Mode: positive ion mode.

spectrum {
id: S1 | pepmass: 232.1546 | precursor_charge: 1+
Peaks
85.029 : 1.00 C4H5O2+
86.097 : 0.63 C5H12N+
232.155 : 0.29 C11H22NO4+ (precursor)
173.081 : 0.15 C8H13O4+ (C3H9N lost)
74.060 : 0.13 C3H8NO+
60.081 : 0.11 C3H10N+
87.100 : 0.05
132.102 : 0.03
69.070 : 0.03
144.102 : 0.03
72.081 : 0.03
70.066 : 0.02
86.032 : 0.02
71.050 : 0.02
110.072 : 0.02
120.081 : 0.02
187.144 : 0.02
56.050 : 0.01
118.086 : 0.01
170.060 : 0.01
}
Fragments are those of a acylcarnitine. Mass fits CAR 4:0, C11H21NO4, as [M+H]+. RT = 0.7 min

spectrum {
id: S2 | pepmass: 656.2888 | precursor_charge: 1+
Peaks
110.071 : 1.00 C5H8N3+
267.110 : 0.34 C11H15N4O4+
239.114 : 0.18
70.065 : 0.13 C4H8N+
86.097 : 0.12 C5H12N+
221.104 : 0.11 C10H13N4O2+
249.099 : 0.07 C11H13N4O3+
331.199 : 0.06
194.093 : 0.06 C9H12N3O2+
378.141 : 0.06
308.161 : 0.05
84.044 : 0.05 C4H6NO+
102.055 : 0.05 C4H8NO2+
212.103 : 0.05 C9H14N3O3+
176.082 : 0.04 C9H10N3O+
129.103 : 0.04 C6H13N2O+
243.133 : 0.04
325.190 : 0.04
187.108 : 0.04
656.289 : 0.03 C27H42N7O12+ (precursor)
474.431 : 0.03
119.091 : 0.03
628.458 : 0.03
490.173 : 0.03
87.113 : 0.03
67.061 : 0.02
}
C27H42N7O12+; most likely C27H41N7O12 as [M+H]+. No structure assigned. (p = 0.93). RT = 0.7 min.
Possible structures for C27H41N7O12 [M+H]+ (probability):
CC(C)CC(NC(=O)C(CCC(=O)O)NC(=O)C(CCC(=O)O)NC(=O)C(CCC(=O)O)NC(=O)C(N)Cc1cnc[nH]1)C(=O)O (in silico) (0.05)
CCC(C)C(NC(=O)C(CCC(=O)O)NC(=O)C(CCC(=O)O)NC(=O)C(CCC(=O)O)NC(=O)C(N)Cc1cnc[nH]1)C(=O)O (in silico) (0.05)
not listed (0.90)

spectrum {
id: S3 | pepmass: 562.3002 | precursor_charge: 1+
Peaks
129.102 : 1.00 C6H13N2O+
70.065 : 0.93 C4H8N+
86.097 : 0.90 C5H12N+
84.081 : 0.88 C5H10N+
562.298 : 0.85 C26H40N7O7+ (precursor)
147.113 : 0.83 C6H15N2O2+
301.187 : 0.75 C13H25N4O4+
173.129 : 0.73 C8H17N2O2+
72.081 : 0.65 C4H10N+
130.086 : 0.61 C6H12NO2+
127.087 : 0.56 C6H11N2O+
244.166 : 0.42 C11H22N3O3+
101.071 : 0.38 C4H9N2O+
234.125 : 0.36 C12H16N3O2+
201.124 : 0.36 C9H17N2O3+
120.081 : 0.36 C8H10N+
187.144 : 0.32 C9H19N2O2+
84.045 : 0.30 C4H6NO+
102.055 : 0.30 C4H8NO2+
155.082 : 0.29 C7H11N2O2+
110.072 : 0.24 C5H8N3+
262.118 : 0.14 C13H16N3O3+
201.087 : 0.14 C8H13N2O4+
226.156 : 0.13
130.065 : 0.13 C9H8N+
284.162 : 0.12
129.066 : 0.12 C5H9N2O2+
448.255 : 0.12 C22H34N5O5+
215.139 : 0.11 C10H19N2O3+
74.060 : 0.11 C3H8NO+
260.103 : 0.10 C13H14N3O3+
130.050 : 0.10 C5H8NO3+
187.072 : 0.10
231.098 : 0.10 C9H15N2O5+
173.093 : 0.09 C7H13N2O3+
226.119 : 0.09 C10H16N3O3+
}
C26H40N7O7+; most likely C26H39N7O7 as [M+H]+. No structure assigned. (p = 0.95). RT = 0.6 min.
Possible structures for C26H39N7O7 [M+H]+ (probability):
NCCCCC(NC(=O)C1CCCN1C(=O)CNC(=O)C(Cc1ccccc1)NC(=O)C(N)CC(N)=O)C(=O)O (in silico) (0.23)
not listed (0.77)

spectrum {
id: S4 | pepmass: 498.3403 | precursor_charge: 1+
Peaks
498.341 : 1.00 C23H44N7O5+ (precursor)
70.066 : 0.64 C4H8N+
86.097 : 0.63 C5H12N+
255.146 : 0.38 C11H19N4O3+
175.119 : 0.34 C6H15N4O2+
272.172 : 0.25 C11H22N5O3+
140.082 : 0.19 C6H10N3O+
199.181 : 0.17 C11H23N2O+
158.093 : 0.13 C6H12N3O2+
115.087 : 0.11 C5H11N2O+
112.087 : 0.09 C5H10N3+
72.081 : 0.08 C4H10N+
227.176 : 0.07 C12H23N2O2+
212.140 : 0.07 C10H18N3O2+
110.072 : 0.06 C5H8N3+
116.071 : 0.06 C5H10NO2+
84.081 : 0.05 C5H10N+
254.162 : 0.03 C11H20N5O2+
230.150 : 0.03 C10H20N3O3+
60.056 : 0.03
129.103 : 0.03 C6H13N2O+
156.077 : 0.03 C6H10N3O2+
255.172 : 0.02
84.045 : 0.02
157.108 : 0.02
147.113 : 0.02
136.076 : 0.02
213.124 : 0.01
255.119 : 0.01
185.104 : 0.01
120.080 : 0.01
102.055 : 0.01
130.098 : 0.01
195.114 : 0.01
71.069 : 0.01
273.176 : 0.01
}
Ion formula C23H44N7O5+; adduct and structure open. Likely class: Polypeptides. (p = 1.00). RT = 0.7 min

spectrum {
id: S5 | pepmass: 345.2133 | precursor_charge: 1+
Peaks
72.081 : 1.00 C4H10N+
86.097 : 0.84 C5H12N+
182.129 : 0.53 C9H16N3O+
118.086 : 0.52 C5H12NO2+
183.113 : 0.51 C9H15N2O2+
70.066 : 0.32 C4H8N+
200.140 : 0.23 C9H18N3O2+
129.102 : 0.21 C6H13N2O+
210.124 : 0.20 C10H16N3O2+
84.045 : 0.18 C4H6NO+
327.203 : 0.18 C15H27N4O4+ (H2O lost)
84.081 : 0.17 C5H10N+
175.119 : 0.15 C6H15N4O2+
101.071 : 0.12 C4H9N2O+
187.144 : 0.11 C9H19N2O2+
147.113 : 0.11 C6H15N2O2+
74.060 : 0.11 C3H8NO+
83.061 : 0.10 C4H7N2+
185.165 : 0.10 C10H21N2O+
116.071 : 0.10 C5H10NO2+
228.135 : 0.09 C10H18N3O3+
130.087 : 0.09 C6H12NO2+
110.072 : 0.07 C5H8N3+
157.134 : 0.07 C8H17N2O+
102.055 : 0.07 C4H8NO2+
155.118 : 0.06 C8H15N2O+
158.093 : 0.06 C6H12N3O2+
159.113 : 0.06 C7H15N2O2+
231.097 : 0.06 C9H15N2O5+
138.092 : 0.05 C8H12NO+
87.100 : 0.05
211.108 : 0.05 C10H15N2O3+
60.045 : 0.05 C2H6NO+
127.050 : 0.05 C5H7N2O2+
69.070 : 0.04 C5H9+
157.097 : 0.04 C7H13N2O2+
}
C15H29N4O5+; most likely C15H28N4O5 as [M+H]+. No structure assigned. (p = 0.97). RT = 0.6 min

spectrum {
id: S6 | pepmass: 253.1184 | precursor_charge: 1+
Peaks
166.087 : 1.00 C9H12NO2+ (*NC(Cc1ccccc1)C(=O)O)
120.081 : 0.88 C8H10N+ phenylalanine immonium
60.045 : 0.62 C2H6NO+
207.113 : 0.22 C11H15N2O2+ (CH2O2 lost)
86.097 : 0.12 C5H12N+
253.119 : 0.10 C12H17N2O4+ (precursor)
84.081 : 0.08 C5H10N+
110.072 : 0.08
70.066 : 0.06 C4H8N+
72.081 : 0.06 C4H10N+
156.077 : 0.06
129.103 : 0.05 C6H13N2O+
235.109 : 0.05
87.055 : 0.04 C3H7N2O+
162.091 : 0.04 C10H12NO+ (C2H5NO3 lost)
56.050 : 0.04 C3H6N+
130.087 : 0.04 C6H12NO2+
147.113 : 0.04
167.090 : 0.03
154.084 : 0.03
121.084 : 0.02
104.053 : 0.02
149.060 : 0.02 C9H9O2+ (*C(Cc1ccccc1)C(=O)O)
136.076 : 0.02 C8H10NO+
144.081 : 0.01 C10H10N+
103.054 : 0.01
140.068 : 0.01
}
[M+H]+, C12H16N2O4, NC(CO)C(=O)NC(Cc1ccccc1)C(=O)O, Ser-phe [level 2]. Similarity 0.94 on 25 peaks. RT = 0.7 min

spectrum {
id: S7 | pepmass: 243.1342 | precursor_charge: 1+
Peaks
86.097 : 1.00 C5H12N+
84.045 : 0.65 C4H6NO+
132.102 : 0.51 C6H14NO2+
197.129 : 0.44 C10H17N2O2+ (CH2O2 lost)
129.102 : 0.12 C6H13N2O+
102.055 : 0.12 C4H8NO2+
84.081 : 0.11 C5H10N+
129.066 : 0.09 C5H9N2O2+
70.066 : 0.08 C4H8N+
243.133 : 0.06 C11H19N2O4+ (precursor)
72.081 : 0.06 C4H10N+
141.066 : 0.06 C6H9N2O2+
87.056 : 0.05 C3H7N2O+
83.060 : 0.04 C4H7N2+
157.061 : 0.04
147.113 : 0.03
87.100 : 0.03
130.086 : 0.03
110.072 : 0.03
216.098 : 0.02
120.081 : 0.02
181.061 : 0.02
185.057 : 0.02
171.077 : 0.02
143.118 : 0.02
215.140 : 0.02
98.024 : 0.02
196.145 : 0.02
225.124 : 0.02
199.072 : 0.02
69.070 : 0.02
}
Ion formula C11H19N2O4+; adduct and structure open. Likely class: Carboxylic acids and derivatives. (p = 1.00). RT = 0.7 min

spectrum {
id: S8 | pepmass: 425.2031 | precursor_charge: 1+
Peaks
223.108 : 1.00 C11H15N2O3+
72.081 : 0.67 C4H10N+
251.103 : 0.36 C12H15N2O4+
175.108 : 0.33 C7H15N2O3+
136.076 : 0.29 C8H10NO+
87.055 : 0.12 C3H7N2O+
207.113 : 0.12 C11H15N2O2+
120.081 : 0.12 C8H10N+
178.087 : 0.11 C10H12NO2+
110.072 : 0.10 C5H8N3+
86.097 : 0.09 C5H12N+
70.066 : 0.08 C4H8N+
84.081 : 0.07 C5H10N+
60.045 : 0.07 C2H6NO+
129.103 : 0.06 C6H13N2O+
84.045 : 0.05 C4H6NO+
224.112 : 0.04
102.055 : 0.04
160.076 : 0.03
252.107 : 0.03
235.109 : 0.03
156.077 : 0.03
425.205 : 0.03 C19H29N4O7+ (precursor)
350.172 : 0.02
353.181 : 0.02
235.145 : 0.01
147.113 : 0.01
74.061 : 0.01
195.088 : 0.01
55.055 : 0.01
130.087 : 0.01
182.081 : 0.01
135.068 : 0.01
115.087 : 0.01
}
C19H29N4O7+; most likely C19H28N4O7 as [M+H]+. No structure assigned. Likely class: Polypeptides. (p = 0.99). RT = 0.7 min.
Possible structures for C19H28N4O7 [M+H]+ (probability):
CC(C)C(NC(=O)C(Cc1ccc(O)cc1)NC(=O)C(N)CO)C(=O)NCC(=O)O (in silico) (0.20)
not listed (0.80)

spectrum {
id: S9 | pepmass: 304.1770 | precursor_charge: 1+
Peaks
245.129 : 1.00 C14H17N2O2+ (CH5N3 lost)
304.178 : 0.85 C15H22N5O2+ (precursor)
159.113 : 0.68 C7H15N2O2+
129.102 : 0.32 C6H13N2O+
72.081 : 0.31 C4H10N+
217.134 : 0.31 C13H17N2O+ (C2H5N3O lost)
86.097 : 0.28 C5H12N+
70.066 : 0.26 C4H8N+
84.081 : 0.20 C5H10N+
187.108 : 0.17
175.119 : 0.14 C6H15N4O2+
130.087 : 0.13 C6H12NO2+
287.152 : 0.13 C15H19N4O2+ (NH3 lost)
120.081 : 0.13 C8H10N+
147.113 : 0.13 C6H15N2O2+
98.060 : 0.11 C5H8NO+
136.076 : 0.11 C8H10NO+
116.071 : 0.10 C5H10NO2+
110.071 : 0.09 C5H8N3+
84.045 : 0.08 C4H6NO+
87.055 : 0.07 C3H7N2O+
60.056 : 0.07
114.092 : 0.07 C6H12NO+
132.102 : 0.06 C6H14NO2+
74.060 : 0.06 C3H8NO+
187.145 : 0.06 C9H19N2O2+
246.132 : 0.06
60.045 : 0.06 C2H6NO+
244.146 : 0.05 C14H18N3O+ (CH4N2O lost)
200.107 : 0.05 C13H14NO+
156.077 : 0.05 C6H10N3O2+
91.054 : 0.04 C7H7+
127.051 : 0.04 C5H7N2O2+
112.087 : 0.04 C5H10N3+
175.087 : 0.04
115.087 : 0.04
}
Best ion formula, uncertain: C15H22N5O2+. (p = 0.66). RT = 0.7 min.
Possible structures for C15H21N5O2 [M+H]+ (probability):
N=C(N)NCCCC1NC(=O)C(Cc2ccccc2)NC1=O (0.45)
not listed (0.55)

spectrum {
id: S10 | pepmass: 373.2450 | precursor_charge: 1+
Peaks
86.097 : 1.00 C5H12N+
84.081 : 0.39 C5H10N+
129.102 : 0.34 C6H13N2O+
147.113 : 0.31 C6H15N2O2+
101.071 : 0.22 C4H9N2O+
130.087 : 0.22 C6H12NO2+
373.246 : 0.22 C17H33N4O5+ (precursor)
70.066 : 0.21 C4H8N+
72.081 : 0.17 C4H10N+
102.055 : 0.17 C4H8NO2+
84.045 : 0.15 C4H6NO+
98.097 : 0.15 C6H12N+
129.066 : 0.14 C5H9N2O2+
260.197 : 0.10 C12H26N3O3+
110.071 : 0.10 C5H8N3+
120.081 : 0.10 C8H10N+
175.120 : 0.08 C6H15N4O2+
143.118 : 0.07 C7H15N2O+
147.076 : 0.05 C5H11N2O3+
116.071 : 0.05 C5H10NO2+
130.050 : 0.05 C5H8NO3+
199.181 : 0.04 C11H23N2O+
155.082 : 0.04 C7H11N2O2+
132.102 : 0.04 C6H14NO2+
87.100 : 0.04
242.186 : 0.04
183.150 : 0.04
173.093 : 0.03
115.123 : 0.03
87.056 : 0.03
159.113 : 0.03
74.060 : 0.03
187.108 : 0.03
215.139 : 0.03
304.162 : 0.02
227.104 : 0.02
}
C17H33N4O5+; most likely C17H32N4O5 as [M+H]+. No structure assigned. Likely class: Polypeptides. (p = 0.90). RT = 0.7 min

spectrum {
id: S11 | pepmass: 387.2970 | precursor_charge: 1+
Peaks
84.081 : 1.00 C5H10N+
387.298 : 0.59 C19H39N4O4+ (precursor)
183.150 : 0.22 C10H19N2O+
129.139 : 0.15 C7H17N2+
274.213 : 0.15 C13H28N3O3+
228.207 : 0.12 C12H26N3O+
86.097 : 0.07 C5H12N+
72.081 : 0.07 C4H10N+
256.202 : 0.07 C13H26N3O2+
70.066 : 0.05 C4H8N+
211.144 : 0.04 C11H19N2O2+
167.154 : 0.04
102.091 : 0.03
175.144 : 0.03
85.065 : 0.03
129.102 : 0.02
138.128 : 0.02
85.084 : 0.02
84.045 : 0.02
58.066 : 0.02
140.107 : 0.02
130.086 : 0.02
342.239 : 0.01
184.154 : 0.01
175.120 : 0.01
87.055 : 0.01
229.154 : 0.01
147.113 : 0.01
211.179 : 0.01
129.066 : 0.01
}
C19H39N4O4+; most likely C19H38N4O4 as [M+H]+. No structure assigned. Likely class: Carboxylic acids and derivatives. (p = 0.98). RT = 0.7 min

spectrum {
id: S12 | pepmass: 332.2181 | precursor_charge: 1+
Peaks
86.097 : 1.00 C5H12N+
185.165 : 0.43 C10H21N2O+
72.081 : 0.35 C4H10N+
213.160 : 0.14 C11H21N2O2+
215.140 : 0.10 C10H19N2O3+
84.081 : 0.07 C5H10N+
129.102 : 0.06 C6H13N2O+
243.134 : 0.06 C11H19N2O4+ (C4H11NO lost)
84.045 : 0.05 C4H6NO+
201.088 : 0.05 C8H13N2O4+
70.066 : 0.05 C4H8N+
199.181 : 0.05 C11H23N2O+
120.081 : 0.04 C8H10N+
132.102 : 0.04 C6H14NO2+
201.124 : 0.04 C9H17N2O3+
102.055 : 0.04
87.100 : 0.03
147.113 : 0.03
155.082 : 0.03
154.098 : 0.03
186.124 : 0.03
130.087 : 0.03
90.055 : 0.03
110.072 : 0.03
120.066 : 0.03
219.134 : 0.03
89.071 : 0.02
186.169 : 0.02
83.061 : 0.02
313.188 : 0.02
157.134 : 0.02
182.093 : 0.02
314.207 : 0.02
200.103 : 0.02
130.050 : 0.02
203.140 : 0.02
}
C15H30N3O5+; most likely C15H29N3O5 as [M+H]+. No structure assigned. (p = 0.97). RT = 0.7 min

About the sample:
Source: Mus musculus
Instrument: Q Exactive
Run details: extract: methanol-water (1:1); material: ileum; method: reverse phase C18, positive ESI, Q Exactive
Data set: ABX 3D Mouse Plates 1-16
